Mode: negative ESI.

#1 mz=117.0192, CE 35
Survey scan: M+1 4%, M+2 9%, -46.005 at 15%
Tall (>50%): [73.0292 [C3H5O2- (loss of CO2)]]
Medium (10-50%): [59.0134 [C2H3O2- (loss of C2H2O2)],99.9253]
Short (<10%): [76.0338,99.0082 [C4H3O3- (loss of H2O)],101.0569,117.0189 [C4H5O4- (precursor)]]
Call: Ion formula C4H5O4-; adduct and structure open. Estimated probability 1.00. tR 4.7 min.

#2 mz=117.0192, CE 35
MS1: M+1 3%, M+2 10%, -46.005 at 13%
Tall (>50%): [73.0292 [C3H5O2- (loss of CO2)]]
Medium (10-50%): [59.0134 [C2H3O2- (loss of C2H2O2)],99.9254]
Short (<10%): [74.0684,75.0082 [C2H3O3- (loss of C2H2O)],81.9638]
Call: Ion formula C4H5O4-; adduct and structure open. Estimated probability 1.00. tR 4.6 min.

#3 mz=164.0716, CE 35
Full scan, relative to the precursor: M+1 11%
Tall (>50%): [147.0447 [C9H7O2- (loss of NH3)]]
Medium (10-50%): [61.9445,71.9886,72.0086 [C2H2NO2- (loss of C7H8)],103.0646,164.0709 [C9H10NO2- (precursor)]]
Short (<10%): [66.0279]
Call: Likely formula C9H11NO2 ([M-H]-, ion C9H10NO2-). Estimated probability 0.99. tR 4.9 min.
Chance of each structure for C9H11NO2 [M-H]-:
0.45 Phenylalanine, NC(Cc1ccccc1)C(=O)O
0.55 something else

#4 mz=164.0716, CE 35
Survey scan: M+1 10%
Tall (>50%): [147.0448 [C9H7O2- (loss of NH3)]]
Medium (10-50%): [72.0088 [C2H2NO2- (loss of C7H8)],164.0713 [C9H10NO2- (precursor)]]
Short (<10%): [91.0547 [C7H7- from *Cc1ccccc1]]
Call: Phenylalanine, NC(Cc1ccccc1)C(=O)O; C9H11NO2, [M-H]-. No standard was run. Estimated probability 0.97. tR 4.7 min.
Chance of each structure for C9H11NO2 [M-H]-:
0.97 Phenylalanine, NC(Cc1ccccc1)C(=O)O
0.03 something else

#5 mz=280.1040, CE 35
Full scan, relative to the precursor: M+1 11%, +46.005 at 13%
Tall (>50%): [59.0135 [C2H3O2-]]
Medium (10-50%): [71.0133 [C3H3O2-],89.0240 [C3H5O3-],100.0400 [C4H6NO2-],101.0240 [C4H5O3-],119.0346 [C4H7O4-]]
Short (<10%): [58.0294 [C2H4NO-]]
Call: Ion formula C10H18NO8-; adduct and structure open. Estimated probability 1.00. tR 4.8 min.

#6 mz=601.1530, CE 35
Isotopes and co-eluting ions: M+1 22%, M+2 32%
Tall (>50%): [282.0840]
Medium (10-50%): [150.0417 [C5H4N5O-],318.0606]
Short (<10%): [245.0428]
Call: Ion formula C20H26ClN10O10-; adduct and structure open. This ion alone may not settle the call. Estimated probability 0.97. tR 4.7 min.

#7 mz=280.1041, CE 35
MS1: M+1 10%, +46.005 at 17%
Tall (>50%): [59.0135 [C2H3O2-]]
Medium (10-50%): [71.0136 [C3H3O2-],89.0240 [C3H5O3-],100.0400 [C4H6NO2-],101.0240 [C4H5O3-],119.0346 [C4H7O4-]]
Short (<10%): [83.0134 [C4H3O2-],142.0503 [C6H8NO3-]]
Call: Ion formula C10H18NO8-; adduct and structure open. Estimated probability 1.00. tR 4.7 min.

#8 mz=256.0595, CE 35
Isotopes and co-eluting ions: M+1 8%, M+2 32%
Tall (>50%): [59.0135 [C2H3O2-],100.0399 [C4H6NO2-],101.0240 [C4H5O3-],119.0345 [C4H7O4-],219.8445,256.0588 [C8H15ClNO6- (precursor)]]
Medium (10-50%): [76.0484,89.0239 [C3H5O3-],108.9017,142.0495,160.0517,166.0715 [C5H12NO5- (loss of C3H3ClO)],204.8444,219.8337]
Call: Likely formula C8H15NO6 ([M+Cl]-, ion C8H15ClNO6-). Likely class: Organooxygen compounds. Estimated probability 0.96. tR 4.9 min.
Chance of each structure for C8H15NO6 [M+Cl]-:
0.30 N-acetylglucosamine, CC(=O)NC1C(O)OC(CO)C(O)C1O
0.09 N-Acetyl-D-Mannosamine, CC(=O)NC(C=O)C(O)C(O)C(O)CO
0.61 something else

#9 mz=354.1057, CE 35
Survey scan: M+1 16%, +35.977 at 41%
Tall (>50%): [204.0523 [C8H6N5O2-]]
Medium (10-50%): [150.0417 [C5H4N5O-],176.0569 [C7H6N5O-],282.0840 [C10H12N5O5- (loss of C3H4O2)],336.0947 [C13H14N5O6- (loss of H2O)]]
Short (<10%): [133.0151,189.0286]
Call: Likely formula C13H17N5O7 ([M-H]-, ion C13H16N5O7-). Likely class: Purine nucleosides. Estimated probability 0.96. tR 4.6 min.
Chance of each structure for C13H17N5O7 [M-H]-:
0.12 CC1(O)Nc2nc3c(ncn3C3OC(CO)C(O)C3O)c(=O)n2C1O
0.06 CC(=O)C(O)Nc1nc2c(ncn2C2OC(CO)C(O)C2O)c(=O)[nH]1 (in silico)
0.03 CC1(O)C(O)Nc2nc3c(ncn3C3OC(CO)C(O)C3O)c(=O)n21
0.79 something else

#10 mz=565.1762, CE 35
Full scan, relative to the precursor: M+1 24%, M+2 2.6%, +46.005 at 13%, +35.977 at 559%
Tall (>50%): [150.0417 [C5H4N5O-],282.0840]
Medium (10-50%): [245.0427 [C9H5N6O3-]]
Short (<10%): [133.0152,152.9958]
Call: Ion formula C20H25N10O10-; adduct and structure open. Estimated probability 0.99. tR 4.7 min.

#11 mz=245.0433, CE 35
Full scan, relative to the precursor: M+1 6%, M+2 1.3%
Tall (>50%): [78.9587 [O3P-],152.9954 [C3H6O5P- (loss of C3H8O3)]]
Medium (10-50%): [59.0135 [C2H3O2-],171.0060 [C3H8O6P- (loss of C3H6O2)],245.0428 [C6H14O8P- (precursor)]]
Short (<10%): [96.9693 [H2O4P-]]
Call: Ion formula C6H14O8P-; adduct and structure open. Estimated probability 1.00. tR 4.9 min.

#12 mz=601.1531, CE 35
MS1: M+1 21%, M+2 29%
Tall (>50%): [282.0840]
Medium (10-50%): [150.0416 [C5H4N5O-],318.0605]
Short (<10%): [245.0426]
Call: Ion formula C20H26ClN10O10-; adduct and structure open. This ion alone may not settle the call. Estimated probability 0.97. tR 4.6 min.

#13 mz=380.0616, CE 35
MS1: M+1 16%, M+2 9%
Tall (>50%): [150.0417 [C5H4N5O-],282.0840 [C10H12N5O5- (loss of H3PO4)]]
Medium (10-50%): [133.0152]
Short (<10%): [283.0870]
Call: C10H15N5O9P- fits the precursor and fragments; [M-H]- of C10H16N5O9P. Structure not assigned. tR 4.7 min.

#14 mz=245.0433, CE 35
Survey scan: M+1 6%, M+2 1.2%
Tall (>50%): [78.9587 [O3P-],152.9954 [C3H6O5P- (loss of C3H8O3)]]
Medium (10-50%): [171.0059 [C3H8O6P- (loss of C3H6O2)],245.0428 [C6H14O8P- (precursor)]]
Short (<10%): [59.0135 [C2H3O2-],96.9692 [H2O4P-]]
Call: Ion formula C6H14O8P-; adduct and structure open. Estimated probability 1.00. tR 4.6 min.

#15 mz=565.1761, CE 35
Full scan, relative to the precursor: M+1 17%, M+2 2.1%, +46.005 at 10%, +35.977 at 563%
Tall (>50%): [150.0417 [C5H4N5O-],282.0840]
Medium (10-50%): [245.0428 [C9H5N6O3-]]
Short (<10%): [152.9953]
Call: Ion formula C20H25N10O10-; adduct and structure open. Estimated probability 0.99. tR 4.8 min.

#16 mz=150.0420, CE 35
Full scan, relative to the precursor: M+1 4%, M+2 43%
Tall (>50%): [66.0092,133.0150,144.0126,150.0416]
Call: Ion formula C5H4N5O-; adduct and structure open. Possibly formed in the source. Estimated probability 1.00. tR 4.9 min.

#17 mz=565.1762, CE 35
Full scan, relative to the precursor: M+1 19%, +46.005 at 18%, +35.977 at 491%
Tall (>50%): [150.0417 [C5H4N5O-],282.0840]
Short (<10%): [133.0152,245.0424 [C9H5N6O3-]]
Call: Ion formula C20H25N10O10-; adduct and structure open. Estimated probability 0.99. tR 4.9 min.

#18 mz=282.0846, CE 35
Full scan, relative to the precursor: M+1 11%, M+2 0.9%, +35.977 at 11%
Tall (>50%): [150.0418 [C5H4N5O- from *n1cnc2c(=O)nc(N)[nH]c21]]
Medium (10-50%): [133.0152,282.0840 [C10H12N5O5- (precursor)]]
Short (<10%): [107.0360 [C4H3N4-],108.0200 [C4H2N3O-],126.0305 [C4H4N3O2-]]
Call: [M-H]- of Guanosine (C10H13N5O5); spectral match. Nc1nc(=O)c2ncn(C3OC(CO)C(O)C3O)c2[nH]1. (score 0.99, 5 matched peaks). tR 5.0 min.

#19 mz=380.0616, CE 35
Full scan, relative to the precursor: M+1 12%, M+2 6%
Tall (>50%): [150.0417 [C5H4N5O-],282.0840 [C10H12N5O5- (loss of H3PO4)]]
Medium (10-50%): [133.0152]
Call: C10H15N5O9P- fits the precursor and fragments; [M-H]- of C10H16N5O9P. Structure not assigned. tR 4.7 min.

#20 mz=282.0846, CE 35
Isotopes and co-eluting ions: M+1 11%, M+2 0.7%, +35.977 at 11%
Tall (>50%): [150.0417 [C5H4N5O- from *n1cnc2c(=O)nc(N)[nH]c21]]
Medium (10-50%): [133.0152,282.0840 [C10H12N5O5- (precursor)]]
Short (<10%): [107.0359 [C4H3N4-],108.0200 [C4H2N3O-],126.0305 [C4H4N3O2-]]
Call: C10H13N5O5, seen as [M-H]-. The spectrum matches Guanosine, Nc1nc(=O)c2ncn(C3OC(CO)C(O)C3O)c2[nH]1 (MSI level 2). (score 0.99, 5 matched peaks). tR 4.6 min.

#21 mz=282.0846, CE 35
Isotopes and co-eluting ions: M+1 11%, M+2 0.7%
Tall (>50%): [150.0417 [C5H4N5O- from *n1cnc2c(=O)nc(N)[nH]c21]]
Medium (10-50%): [133.0152,282.0840 [C10H12N5O5- (precursor)]]
Short (<10%): [107.0360 [C4H3N4-],108.0200 [C4H2N3O-],126.0305 [C4H4N3O2-]]
Call: Level 2: Guanosine | C10H13N5O5 | [M-H]- | Nc1nc(=O)c2ncn(C3OC(CO)C(O)C3O)c2[nH]1 Isomers are not excluded. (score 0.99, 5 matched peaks) Possibly an in-source product of scan 19. tR 4.7 min.

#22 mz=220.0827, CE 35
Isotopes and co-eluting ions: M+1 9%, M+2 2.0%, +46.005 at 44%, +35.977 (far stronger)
Tall (>50%): [59.0136 [C2H3O2-]]
Medium (10-50%): [56.0707,66.0255,100.0400 [C4H6NO2-],134.8679]
Call: Likely formula C8H15NO6 ([M-H]-, ion C8H14NO6-). Estimated probability 0.96. tR 4.7 min.
Chance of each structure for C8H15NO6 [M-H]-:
0.26 N-acetylglucosamine, CC(=O)NC1C(O)OC(CO)C(O)C1O
0.08 N-Acetyl-D-Mannosamine, CC(=O)NC(C=O)C(O)C(O)C(O)CO
0.66 something else

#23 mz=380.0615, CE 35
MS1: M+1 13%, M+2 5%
Tall (>50%): [150.0417 [C5H4N5O-],282.0839 [C10H12N5O5- (loss of H3PO4)]]
Medium (10-50%): [133.0151]
Call: C10H15N5O9P- fits the precursor and fragments; [M-H]- of C10H16N5O9P. Structure not assigned. tR 4.8 min.

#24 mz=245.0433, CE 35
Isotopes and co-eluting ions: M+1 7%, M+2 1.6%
Tall (>50%): [78.9587 [O3P-],152.9954 [C3H6O5P- (loss of C3H8O3)]]
Medium (10-50%): [171.0059 [C3H8O6P- (loss of C3H6O2)],245.0428 [C6H14O8P- (precursor)]]
Short (<10%): [96.9692 [H2O4P-]]
Call: Ion formula C6H14O8P-; adduct and structure open. Estimated probability 1.00. tR 4.8 min.

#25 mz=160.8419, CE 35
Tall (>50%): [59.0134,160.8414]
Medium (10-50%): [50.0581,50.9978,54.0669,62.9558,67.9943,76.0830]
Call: Not annotated. tR 4.6 min.

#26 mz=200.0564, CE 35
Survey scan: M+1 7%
Tall (>50%): [156.0660 [C7H10NO3- (loss of CO2)]]
Medium (10-50%): [110.0157,110.0604 [C6H8NO- (loss of C2H2O4)],164.8359,200.0562 [C8H10NO5- (precursor)]]
Call: Ion formula C8H10NO5-; adduct and structure open. Estimated probability 0.94. tR 4.7 min.
Chance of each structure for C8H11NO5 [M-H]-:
0.06 1-(2-carboxyacetyl)pyrrolidine-2-carboxylic acid, O=C(O)CC(=O)N1CCCC1C(=O)O
0.04 5-hydroxy-2-azabicyclo[2.2.1]heptane-2,3-dicarboxylic acid, O=C(O)C1C2CC(CC2O)N1C(=O)O
0.03 1-(1-carboxyethyl)-5-oxopyrrolidine-2-carboxylic acid, CC(C(=O)O)N1C(=O)CCC1C(=O)O
0.87 something else

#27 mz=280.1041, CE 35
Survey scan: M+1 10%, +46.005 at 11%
Tall (>50%): [59.0135 [C2H3O2-]]
Medium (10-50%): [71.0133 [C3H3O2-],89.0240 [C3H5O3-],100.0400 [C4H6NO2-],101.0240 [C4H5O3-],119.0345 [C4H7O4-]]
Short (<10%): [58.0293 [C2H4NO-],83.0133 [C4H3O2-],142.0504 [C6H8NO3-]]
Call: Ion formula C10H18NO8-; adduct and structure open. Estimated probability 1.00. tR 4.9 min.

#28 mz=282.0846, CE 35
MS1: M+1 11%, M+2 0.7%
Tall (>50%): [150.0417 [C5H4N5O- from *n1cnc2c(=O)nc(N)[nH]c21]]
Medium (10-50%): [133.0152,282.0840 [C10H12N5O5- (precursor)]]
Short (<10%): [107.0359 [C4H3N4-],108.0200 [C4H2N3O-],126.0305 [C4H4N3O2-]]
Call: [M-H]-, C10H13N5O5, Nc1nc(=O)c2ncn(C3OC(CO)C(O)C3O)c2[nH]1, Guanosine [level 2] Stereochemistry is not determined. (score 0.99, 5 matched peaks) Possibly an in-source product of scan 23. tR 4.8 min.

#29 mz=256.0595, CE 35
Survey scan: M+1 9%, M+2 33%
Tall (>50%): [59.0135 [C2H3O2-],100.0400 [C4H6NO2-],101.0241 [C4H5O3-],119.0347 [C4H7O4-]]
Medium (10-50%): [71.0134 [C3H3O2-],83.0133 [C4H3O2-],89.0238 [C3H5O3-],108.9015,219.8451,256.0588 [C8H15ClNO6- (precursor)]]
Short (<10%): [142.0505,186.0721]
Call: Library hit: N-acetylglucosamine; C8H15NO6; [M+Cl]-; CC(O)=NC1C(O)OC(CO)C(O)C1O. The spectrum does not separate it from N-Acetyl-D-Mannosamine (CC(=O)NC(C=O)C(O)C(O)C(O)CO). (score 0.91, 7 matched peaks). tR 4.7 min.

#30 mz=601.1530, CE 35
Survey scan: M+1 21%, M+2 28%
Tall (>50%): [282.0840]
Medium (10-50%): [150.0417 [C5H4N5O-],318.0606]
Short (<10%): [245.0427]
Call: Ion formula C20H26ClN10O10-; adduct and structure open. This ion alone may not settle the call. Estimated probability 0.97. tR 4.8 min.

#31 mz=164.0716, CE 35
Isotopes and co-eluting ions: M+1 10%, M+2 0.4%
Tall (>50%): [147.0447 [C9H7O2- (loss of NH3)]]
Medium (10-50%): [72.0088 [C2H2NO2- (loss of C7H8)],164.0711 [C9H10NO2- (precursor)]]
Short (<10%): [50.9733,99.0998,157.8851]
Call: Likely formula C9H11NO2 ([M-H]-, ion C9H10NO2-). Estimated probability 0.95. tR 4.8 min.
Chance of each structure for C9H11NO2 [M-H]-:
0.10 Phenylalanine, NC(Cc1ccccc1)C(=O)O
0.90 something else

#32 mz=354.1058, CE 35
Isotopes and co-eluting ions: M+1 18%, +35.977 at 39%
Tall (>50%): [204.0523 [C8H6N5O2-]]
Medium (10-50%): [133.0149,150.0417 [C5H4N5O-],282.0842 [C10H12N5O5- (loss of C3H4O2)],336.0942 [C13H14N5O6- (loss of H2O)]]
Short (<10%): [83.9309,86.9508,191.8485]
Call: Likely formula C13H17N5O7 ([M-H]-, ion C13H16N5O7-). Likely class: Purine nucleosides. Estimated probability 0.96. tR 4.7 min.
Chance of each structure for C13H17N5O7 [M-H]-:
0.12 CC1(O)Nc2nc3c(ncn3C3OC(CO)C(O)C3O)c(=O)n2C1O
0.06 CC(=O)C(O)Nc1nc2c(ncn2C2OC(CO)C(O)C2O)c(=O)[nH]1 (in silico)
0.03 CC1(O)C(O)Nc2nc3c(ncn3C3OC(CO)C(O)C3O)c(=O)n21
0.79 something else

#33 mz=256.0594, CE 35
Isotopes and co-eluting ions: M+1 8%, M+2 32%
Tall (>50%): [59.0135 [C2H3O2-],100.0400 [C4H6NO2-],101.0240 [C4H5O3-],119.0345 [C4H7O4-],256.0589 [C8H15ClNO6- (precursor)]]
Medium (10-50%): [71.0134 [C3H3O2-],78.9940,89.0241 [C3H5O3-],219.8451]
Call: Likely formula C8H15NO6 ([M+Cl]-, ion C8H15ClNO6-). Likely class: Organooxygen compounds. Estimated probability 0.95. tR 4.8 min.
Chance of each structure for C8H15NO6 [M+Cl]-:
0.30 N-acetylglucosamine, CC(=O)NC1C(O)OC(CO)C(O)C1O
0.09 N-Acetyl-D-Mannosamine, CC(=O)NC(C=O)C(O)C(O)C(O)CO
0.61 something else

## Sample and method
Source: Vibrio cholerae
MS platform: Thermo Fusion Orbitrap
Study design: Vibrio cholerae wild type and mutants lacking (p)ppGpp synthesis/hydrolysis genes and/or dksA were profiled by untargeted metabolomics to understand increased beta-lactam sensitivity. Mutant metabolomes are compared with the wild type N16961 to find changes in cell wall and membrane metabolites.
Strain: N16961 background
Material: bacterial cells
Method: hilic neg
Sample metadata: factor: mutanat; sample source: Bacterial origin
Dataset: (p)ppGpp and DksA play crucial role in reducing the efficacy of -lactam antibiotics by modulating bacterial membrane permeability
